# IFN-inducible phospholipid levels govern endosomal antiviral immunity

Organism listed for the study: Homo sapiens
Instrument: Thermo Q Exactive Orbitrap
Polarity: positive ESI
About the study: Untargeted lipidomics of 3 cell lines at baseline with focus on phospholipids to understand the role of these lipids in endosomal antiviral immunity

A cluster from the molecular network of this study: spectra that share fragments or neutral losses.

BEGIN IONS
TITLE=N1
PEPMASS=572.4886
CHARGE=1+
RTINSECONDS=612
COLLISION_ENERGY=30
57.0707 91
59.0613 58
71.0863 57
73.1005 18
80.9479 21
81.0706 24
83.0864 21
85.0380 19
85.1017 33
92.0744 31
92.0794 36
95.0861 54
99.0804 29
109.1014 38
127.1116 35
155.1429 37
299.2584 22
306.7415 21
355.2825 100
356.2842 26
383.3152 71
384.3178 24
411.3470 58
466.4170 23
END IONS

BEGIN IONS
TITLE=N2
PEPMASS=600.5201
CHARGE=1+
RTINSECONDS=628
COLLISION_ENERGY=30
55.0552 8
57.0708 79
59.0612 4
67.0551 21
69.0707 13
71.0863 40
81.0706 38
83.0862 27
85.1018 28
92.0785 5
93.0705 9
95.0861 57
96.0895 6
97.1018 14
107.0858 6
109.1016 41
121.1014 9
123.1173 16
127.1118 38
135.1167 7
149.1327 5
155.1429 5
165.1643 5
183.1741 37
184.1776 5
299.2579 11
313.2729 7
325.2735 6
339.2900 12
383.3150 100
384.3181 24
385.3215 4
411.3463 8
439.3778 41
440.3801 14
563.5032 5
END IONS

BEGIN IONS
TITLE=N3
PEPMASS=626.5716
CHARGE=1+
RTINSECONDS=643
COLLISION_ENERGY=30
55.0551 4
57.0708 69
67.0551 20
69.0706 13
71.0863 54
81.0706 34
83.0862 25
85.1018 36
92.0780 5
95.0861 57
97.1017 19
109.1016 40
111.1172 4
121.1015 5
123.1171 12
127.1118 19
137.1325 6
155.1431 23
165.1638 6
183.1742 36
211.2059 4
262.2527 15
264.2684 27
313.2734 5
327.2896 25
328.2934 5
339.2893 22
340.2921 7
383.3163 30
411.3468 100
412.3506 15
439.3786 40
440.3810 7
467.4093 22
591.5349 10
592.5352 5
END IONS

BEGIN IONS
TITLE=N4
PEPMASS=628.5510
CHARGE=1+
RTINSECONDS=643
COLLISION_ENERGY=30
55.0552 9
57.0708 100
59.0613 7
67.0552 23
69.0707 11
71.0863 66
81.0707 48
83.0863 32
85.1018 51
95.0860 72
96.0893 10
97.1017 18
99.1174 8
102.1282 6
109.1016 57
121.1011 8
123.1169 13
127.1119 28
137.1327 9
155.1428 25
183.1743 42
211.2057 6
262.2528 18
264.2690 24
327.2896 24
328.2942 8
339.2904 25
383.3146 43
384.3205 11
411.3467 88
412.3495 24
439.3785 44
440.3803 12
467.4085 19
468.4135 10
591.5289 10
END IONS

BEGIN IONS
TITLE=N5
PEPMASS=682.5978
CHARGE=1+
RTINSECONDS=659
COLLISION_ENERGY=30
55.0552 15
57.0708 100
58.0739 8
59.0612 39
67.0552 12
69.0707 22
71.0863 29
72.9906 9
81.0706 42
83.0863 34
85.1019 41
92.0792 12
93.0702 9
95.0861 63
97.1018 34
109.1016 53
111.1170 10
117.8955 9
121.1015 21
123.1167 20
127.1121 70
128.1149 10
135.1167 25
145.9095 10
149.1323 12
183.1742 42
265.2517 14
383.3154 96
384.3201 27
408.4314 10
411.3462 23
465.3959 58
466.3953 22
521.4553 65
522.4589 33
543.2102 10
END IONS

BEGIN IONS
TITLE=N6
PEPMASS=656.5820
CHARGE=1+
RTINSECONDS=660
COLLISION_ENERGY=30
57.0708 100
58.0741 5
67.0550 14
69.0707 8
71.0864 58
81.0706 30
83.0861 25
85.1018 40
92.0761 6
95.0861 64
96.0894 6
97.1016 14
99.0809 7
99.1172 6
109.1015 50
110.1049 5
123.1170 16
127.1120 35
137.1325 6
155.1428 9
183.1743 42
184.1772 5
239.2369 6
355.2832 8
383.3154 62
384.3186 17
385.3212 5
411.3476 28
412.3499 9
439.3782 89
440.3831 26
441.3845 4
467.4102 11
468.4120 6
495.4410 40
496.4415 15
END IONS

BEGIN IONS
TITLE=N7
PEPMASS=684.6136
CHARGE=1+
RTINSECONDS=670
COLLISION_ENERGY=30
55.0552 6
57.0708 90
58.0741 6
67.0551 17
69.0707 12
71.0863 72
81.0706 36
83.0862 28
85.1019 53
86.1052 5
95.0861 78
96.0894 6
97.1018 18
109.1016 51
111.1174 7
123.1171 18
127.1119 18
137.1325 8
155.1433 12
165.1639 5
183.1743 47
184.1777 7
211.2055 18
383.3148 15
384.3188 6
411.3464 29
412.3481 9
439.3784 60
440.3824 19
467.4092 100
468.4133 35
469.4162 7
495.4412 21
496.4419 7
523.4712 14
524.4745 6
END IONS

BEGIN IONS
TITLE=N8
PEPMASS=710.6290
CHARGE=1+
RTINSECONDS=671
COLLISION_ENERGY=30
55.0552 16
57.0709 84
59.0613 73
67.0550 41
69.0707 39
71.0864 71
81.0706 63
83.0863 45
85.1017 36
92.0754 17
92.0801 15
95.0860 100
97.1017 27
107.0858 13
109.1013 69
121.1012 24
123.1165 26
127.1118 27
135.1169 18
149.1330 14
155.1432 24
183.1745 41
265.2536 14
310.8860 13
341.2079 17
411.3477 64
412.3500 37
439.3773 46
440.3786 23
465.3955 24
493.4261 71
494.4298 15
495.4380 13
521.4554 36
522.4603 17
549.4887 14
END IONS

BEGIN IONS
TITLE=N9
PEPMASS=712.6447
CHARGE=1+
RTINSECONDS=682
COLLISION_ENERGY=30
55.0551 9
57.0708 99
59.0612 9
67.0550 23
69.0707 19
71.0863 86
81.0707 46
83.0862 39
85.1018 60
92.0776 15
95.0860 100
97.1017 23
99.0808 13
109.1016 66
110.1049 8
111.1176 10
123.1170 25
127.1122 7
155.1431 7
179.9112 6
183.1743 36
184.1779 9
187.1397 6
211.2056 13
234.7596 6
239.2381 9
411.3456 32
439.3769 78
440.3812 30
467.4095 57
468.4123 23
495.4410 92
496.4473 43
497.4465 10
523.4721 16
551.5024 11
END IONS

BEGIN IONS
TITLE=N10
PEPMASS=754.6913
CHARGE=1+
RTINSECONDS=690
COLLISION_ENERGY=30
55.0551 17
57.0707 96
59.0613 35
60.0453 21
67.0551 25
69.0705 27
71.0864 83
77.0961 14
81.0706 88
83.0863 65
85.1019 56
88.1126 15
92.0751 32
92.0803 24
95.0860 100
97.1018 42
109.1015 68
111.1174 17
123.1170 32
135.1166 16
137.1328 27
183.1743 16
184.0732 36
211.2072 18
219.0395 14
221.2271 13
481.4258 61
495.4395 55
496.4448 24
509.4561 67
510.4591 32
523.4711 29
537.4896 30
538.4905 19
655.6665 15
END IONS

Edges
N7 - N6: 28.0316 (+C2H4)
N9 - N7: 28.0311 (+C2H4)
N7 - N2: 84.0935 (+C6H12)
N7 - N4: 56.0626 (+C4H8)
N8 - N7: 26.0154 (+C2H2)
N7 - N3: 58.0420 (+C3H6O)
N5 - N6: 26.0159 (+C2H2)
N10 - N6: 98.1094 (+C7H14)
N6 - N1: 84.0933 (+C6H12)

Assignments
N7: triacylglycerol; TG 38:0; C41H78O6; [M+NH4]+.
N6: [M+NH4]+ of TG 36:0, C39H74O6 (rule-based lipid annotation).
N9: [M+NH4]+ of TG 40:0, C43H82O6 (rule-based lipid annotation).
N2: Lipid: TG 32:0 (C35H66O6, [M+NH4]+).
N4: The ion is C37H74NO6+. Class: Glycerolipids.
N8: [M+NH4]+ of TG 40:1, C43H80O6 (rule-based lipid annotation).
N3: Fragments are those of a diacylglycerol. Mass fits DG 17:0_18:1, C38H72O5, as [M+NH4]+.
N5: [M+NH4]+ of TG 38:1, C41H76O6 (rule-based lipid annotation).
N10: Precursor ion composition C46H92NO6+; no structure assigned.
N1: Level 3: TG 30:0 | C33H62O6 | [M+NH4]+.
